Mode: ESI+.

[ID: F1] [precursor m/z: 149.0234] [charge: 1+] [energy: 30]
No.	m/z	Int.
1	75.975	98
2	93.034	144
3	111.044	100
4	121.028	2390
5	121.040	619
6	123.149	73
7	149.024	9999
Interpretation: Composition C8H5O3+; not identified further. Eluted at 0.0 min.
Assigned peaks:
149.024 = precursor
121.028 = C7H5O2+ (CO lost)
93.034 = C6H5O+ (C2O2 lost)

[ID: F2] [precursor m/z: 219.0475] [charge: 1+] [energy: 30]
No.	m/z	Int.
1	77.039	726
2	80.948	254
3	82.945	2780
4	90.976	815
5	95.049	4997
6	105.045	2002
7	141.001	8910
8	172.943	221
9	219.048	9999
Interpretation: C12H11O2S+; most likely C12H10O2S as [M+H]+. No structure assigned. Eluted at 0.0 min.
Assigned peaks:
219.048 = precursor
141.001 = C6H5O2S+ (C6H6 lost)
95.049 = C6H7O+ (C6H4OS lost)
77.039 = C6H5+ (C6H6O2S lost)
Chance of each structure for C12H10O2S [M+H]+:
Diphenylsulfone, O=S(=O)(c1ccccc1)c1ccccc1: 44%
other: 56%

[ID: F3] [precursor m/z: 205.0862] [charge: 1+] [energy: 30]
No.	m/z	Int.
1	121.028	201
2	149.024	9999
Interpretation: Composition C12H13O3+; not identified further. Eluted at 0.3 min.
Assigned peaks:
149.024 = C8H5O3+ (C4H8 lost)

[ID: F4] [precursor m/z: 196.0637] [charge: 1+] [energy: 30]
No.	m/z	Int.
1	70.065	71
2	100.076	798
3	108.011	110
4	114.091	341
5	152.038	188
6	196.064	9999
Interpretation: Level 2: MES | C6H13NO4S | [M+H]+ | O=S(=O)(O)CCN1CCOCC1. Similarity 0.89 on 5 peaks. Eluted at 0.4 min.
Assigned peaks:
196.064 = precursor
152.038 = C4H10NO3S+ (C2H4O lost)
114.091 = C6H12NO+ (*CCN1CCOCC1)
108.011 = C2H6NO2S+ (C4H8O2 lost)
100.076 = C5H10NO+ methylene-morpholinium
70.065 = C4H8N+ (C2H6O4S lost)

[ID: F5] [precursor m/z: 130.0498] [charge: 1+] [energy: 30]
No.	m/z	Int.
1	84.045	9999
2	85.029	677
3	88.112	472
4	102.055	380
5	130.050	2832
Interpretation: Composition C5H8NO3+; not identified further. Possibly formed in the source. Eluted at 0.4 min.
Assigned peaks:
130.050 = precursor
85.029 = C4H5O2+ (CH3NO lost)
84.045 = C4H6NO+ (CH2O2 lost)

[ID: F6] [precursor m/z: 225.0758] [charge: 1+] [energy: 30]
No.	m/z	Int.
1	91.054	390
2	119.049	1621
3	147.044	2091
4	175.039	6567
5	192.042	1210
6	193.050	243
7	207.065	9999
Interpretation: Sinapic acid, C11H12O5, [M+H]+, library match (level 2). SMILES COc1cc(C=CC(=O)O)cc(OC)c1O. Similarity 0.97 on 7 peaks. Eluted at 0.4 min.
Assigned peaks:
207.065 = C11H11O4+ (H2O lost)
192.042 = C10H8O4+•
175.039 = C10H7O3+ (CH6O2 lost)
147.044 = C9H7O2+ coumaroyl acylium
119.049 = C8H7O+ (C3H6O4 lost)
91.054 = C7H7+ benzyl/tropylium

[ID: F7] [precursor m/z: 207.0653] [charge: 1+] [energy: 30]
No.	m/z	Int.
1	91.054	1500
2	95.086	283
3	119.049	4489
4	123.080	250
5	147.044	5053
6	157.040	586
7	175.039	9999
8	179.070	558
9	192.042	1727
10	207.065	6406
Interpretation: Composition C11H11O4+; not identified further. Class: Cinnamic acids and derivatives. Eluted at 0.4 min.
Assigned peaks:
207.065 = precursor
192.042 = C10H8O4+•
179.070 = C10H11O3+ (CO lost)
175.039 = C10H7O3+ (CH4O lost)
147.044 = C9H7O2+ (C2H4O2 lost)
119.049 = C8H7O+ (C3H4O3 lost)
91.054 = C7H7+ (C4H4O4 lost)

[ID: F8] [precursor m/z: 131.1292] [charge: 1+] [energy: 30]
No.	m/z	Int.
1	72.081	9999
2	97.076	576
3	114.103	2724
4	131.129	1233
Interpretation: [M+H]+ of C5H14N4: Agmatine, N=C(N)NCCCCN. Class: Organonitrogen compounds. Eluted at 0.4 min.
Assigned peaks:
131.129 = precursor
114.103 = C5H12N3+ (NH3 lost)
72.081 = C4H10N+ (*CCCCN)
Chance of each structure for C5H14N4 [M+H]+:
Agmatine, N=C(N)NCCCCN: 93%
other: 7%

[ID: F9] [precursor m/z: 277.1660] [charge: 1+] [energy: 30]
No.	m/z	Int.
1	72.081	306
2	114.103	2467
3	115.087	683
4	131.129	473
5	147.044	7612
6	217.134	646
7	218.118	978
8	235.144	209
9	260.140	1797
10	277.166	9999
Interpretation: Formula C14H20N4O2, ion [M+H]+. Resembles Coumaroyl agmatine (NC(N)=NCCCCNC(=O)C=Cc1ccc(O)cc1) but not peak for peak; possibly an isomer. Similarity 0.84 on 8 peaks. Eluted at 0.4 min.
Assigned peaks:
277.166 = precursor
260.140 = C14H18N3O2+ (NH3 lost)
235.144 = C13H19N2O2+ (CH2N2 lost)
218.118 = C13H16NO2+ (CH5N3 lost)
217.134 = C13H17N2O+ (CH4N2O lost)
147.044 = C9H7O2+ (C5H14N4 lost)
131.129 = C5H15N4+ (C9H6O2 lost)
115.087 = C5H11N2O+ (C9H10N2O lost)
114.103 = C5H12N3+ (C9H9NO2 lost)
72.081 = C4H10N+

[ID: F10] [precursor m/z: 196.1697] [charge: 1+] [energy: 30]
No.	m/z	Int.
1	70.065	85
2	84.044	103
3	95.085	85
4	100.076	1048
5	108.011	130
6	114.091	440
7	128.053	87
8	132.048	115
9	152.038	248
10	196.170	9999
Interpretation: Composition C12H22NO+; not identified further. Eluted at 0.4 min.
Assigned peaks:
196.170 = precursor
114.091 = C6H12NO+ (C6H10 lost)
100.076 = C5H10NO+ (C7H12 lost)
95.085 = C7H11+ (C5H11NO lost)
84.044 = C4H6NO+ (C8H16 lost)
70.065 = C4H8N+ (C8H14O lost)

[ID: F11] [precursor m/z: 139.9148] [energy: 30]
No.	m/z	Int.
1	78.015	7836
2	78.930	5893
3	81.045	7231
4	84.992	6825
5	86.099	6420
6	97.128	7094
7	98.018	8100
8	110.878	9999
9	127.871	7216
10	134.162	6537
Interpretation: Unassigned. Eluted at 0.4 min.

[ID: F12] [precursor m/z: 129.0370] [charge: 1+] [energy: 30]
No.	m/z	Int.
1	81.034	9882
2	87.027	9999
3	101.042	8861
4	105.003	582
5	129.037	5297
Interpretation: Composition C6H9OS+; not identified further. Eluted at 0.4 min.
Assigned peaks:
129.037 = precursor
101.042 = C5H9S+ (CO lost)
87.027 = C4H7S+ (C2H2O lost)
81.034 = C5H5O+ (CH4S lost)
Chance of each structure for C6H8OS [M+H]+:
5-methylsulfanylpenta-2,4-dienal, CSC=CC=CC=O: 27%
S-methyl pent-4-ynethioate, C#CCCC(=O)SC: 15%
2-Methyl-5-(methylthio)furan, CSc1ccc(C)o1: 4%
other: 54%

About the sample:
Species: Arabidopsis thaliana
MS platform: Thermo Q Exactive HF hybrid Orbitrap
Material: plant tissue
Method: lipidomics, CSH C18, positive mode
Study: Arabidopsis Nit1 knockout metabolomics
